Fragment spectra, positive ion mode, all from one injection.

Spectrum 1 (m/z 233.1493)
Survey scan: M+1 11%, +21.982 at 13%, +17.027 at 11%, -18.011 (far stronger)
strong (>30%): 74.0599 [C3H8NO+] 86.0965 [C5H12N+] 148.9197 170.8348
ID: The ion is C10H21N2O4+. Class: Carboxylic acids and derivatives. Retention time: 19.0 min. Energy setting: 50.

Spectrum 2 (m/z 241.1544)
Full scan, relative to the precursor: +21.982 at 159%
strong (>30%): 65.0164 70.0652 [C4H8N+] 72.0807 [C4H10N+] 82.0648 [C5H8N+] 106.9324 195.1499 [C11H19N2O+]
ID: The ion is C12H21N2O3+. Class: Carboxylic acids and derivatives. Retention time: 19.0 min. Energy setting: 50.

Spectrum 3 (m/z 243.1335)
strong (>30%): 84.0805 [C5H10N+] 86.0963 [C5H12N+] 98.0965 [C6H12N+]
medium (5-30%): 51.0749 84.0445 [C4H6NO+] 98.0601 [C5H8NO+] 162.8694 224.8757
ID: The ion is C11H19N2O4+. Retention time: 19.0 min. Energy setting: 50.

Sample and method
Acquired on: Thermo Orbitrap Exploris 240
Run type: pooled QC
Run details: material: Bacterial cells
Data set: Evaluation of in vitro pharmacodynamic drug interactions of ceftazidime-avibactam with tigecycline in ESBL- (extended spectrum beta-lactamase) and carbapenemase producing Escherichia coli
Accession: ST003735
